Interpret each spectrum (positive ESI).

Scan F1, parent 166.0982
strong (>30%): 166.098 [C8H12N3O+ (precursor)] 124.087 [C6H10N3+]
medium (5-30%): 83.061 [C4H7N2+] 148.090
weak (<5%): 125.090 124.065 150.056 126.060 125.071 84.045 107.047
C8H12N3O+; most likely C8H11N3O as [M+H]+. No structure assigned. Class: Organonitrogen compounds. Observed at 8.7 min.
Chance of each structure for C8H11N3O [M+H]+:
N-(4,6-dimethylpyrimidin-2-yl)acetamide, CC(=O)Nc1nc(C)cc(C)n1: 5%
N-(2,5-dimethylpyrimidin-4-yl)acetamide, CC(=O)Nc1nc(C)ncc1C (in silico): 5%
other: 90%

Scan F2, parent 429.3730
strong (>30%): 429.373 [C29H49O2+ (precursor)] 165.092 [C10H13O2+]
medium (5-30%): 427.301 90.977 205.122 [C13H17O2+] 191.106 [C12H15O2+] 226.953 166.094 303.237 163.112 [C11H15O+] 158.966 161.098
weak (<5%): 219.140 [C14H19O2+] 117.067
The ion is C29H49O2+. Observed at 9.1 min.

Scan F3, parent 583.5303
strong (>30%): 283.264 [C18H35O2+] 265.252 [C18H33O+]
medium (5-30%): 284.267 311.292 [C20H39O2+] 227.198 266.257 547.514 247.241 [C18H31+] 213.186 [C13H25O2+] 529.491
weak (<5%): 83.086 [C6H11+] 285.265 399.932 95.084
C36H71O5+; most likely C36H70O5 as [M+H]+. No structure assigned. Class: Fatty Acyls. Observed at 9.4 min.
Chance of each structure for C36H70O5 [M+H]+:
12-(12-hydroxyoctadecanoyloxy)octadecanoic acid, CCCCCCC(O)CCCCCCCCCCC(=O)OC(CCCCCC)CCCCCCCCCCC(=O)O: 13%
12-(7-hydroxyoctadecanoyloxy)octadecanoic acid, CCCCCCCCCCCC(O)CCCCCC(=O)OC(CCCCCC)CCCCCCCCCCC(=O)O: 6%
other: 81%

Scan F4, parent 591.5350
strong (>30%): 311.294 [C20H39O2+] 589.515
medium (5-30%): 265.253 [C18H33O+] 312.296 247.242 [C18H31+] 588.514 591.527 266.254
weak (<5%): 163.148 313.307 177.165 263.235 123.116 527.402
The ion is C38H71O4+. Class: Fatty Acyls. Observed at 9.5 min.

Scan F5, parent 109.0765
strong (>30%): 109.076 [C6H9N2+ (precursor)]
medium (5-30%): 92.049 [C6H6N+] 94.064 106.015
C6H9N2+; most likely C6H8N2 as [M+H]+. No structure assigned. Observed at 9.6 min.
Chance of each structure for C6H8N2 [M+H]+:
O-Phenylenediamine, Nc1ccccc1N: 20%
p-Phenylenediamine, Nc1ccc(N)cc1: 5%
1,3-Benzenediamine, Nc1cccc(N)c1: 5%
picolamine, NCc1cccnc1: 3%
other: 67%

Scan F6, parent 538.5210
strong (>30%): 264.269 [C18H34N+] 282.279 [C18H36NO+] 265.273 520.503 521.512
medium (5-30%): 252.267 92.056 283.278 204.135 336.923 536.369 152.964 502.504 193.095
[M+H]+ of Cer 18:1;O2/16:0, C34H67NO3 (rule-based lipid annotation). Double-bond positions are not determined. Observed at 9.7 min.

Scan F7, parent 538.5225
strong (>30%): 264.268 [C18H34N+] 520.508 [C34H66NO2+]
medium (5-30%): 252.267 [C17H34N+] 521.516 282.276 265.277 522.514
weak (<5%): 502.505 190.024 283.274 319.183 263.974 434.962 536.262
Cer 18:1;O2/16:0, C34H67NO3, [M+H]+; ceramide by its class-specific fragments. Double-bond positions are not determined. Observed at 9.7 min.

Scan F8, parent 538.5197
strong (>30%): 264.268 [C18H34N+] 520.511 [C34H66NO2+] 282.280 [C18H36NO+]
medium (5-30%): 521.515 265.273 252.269 [C17H34N+]
weak (<5%): 256.264 [C16H34NO+] 535.432 283.290 522.500 502.505 226.949 535.307 95.087
Fragments are those of a ceramide. Mass fits Cer 18:1;O2/16:0, C34H67NO3, as [M+H]+. Observed at 9.7 min.

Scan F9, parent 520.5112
strong (>30%): 264.271 [C18H34N+] 520.512 [C34H66NO2+ (precursor)]
medium (5-30%): 517.366 252.274 517.341 518.344 282.274 264.240 181.085 282.201 265.278 361.023 266.269 518.456
The ion is C34H66NO2+. Class: Sphingolipids. Observed at 9.7 min.

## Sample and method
Organism: Homo sapiens
Instrument: impact
Preparation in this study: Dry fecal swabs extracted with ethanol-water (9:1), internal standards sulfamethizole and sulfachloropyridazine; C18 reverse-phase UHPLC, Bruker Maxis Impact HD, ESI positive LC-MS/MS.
Material: feces
Extract: ethanol-water (9:1)
Time: day 0
Method: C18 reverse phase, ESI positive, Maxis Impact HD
Clinical group: healthy
Study: Malawi Legume Study
Keywords: Stool, metabolomics
Accession: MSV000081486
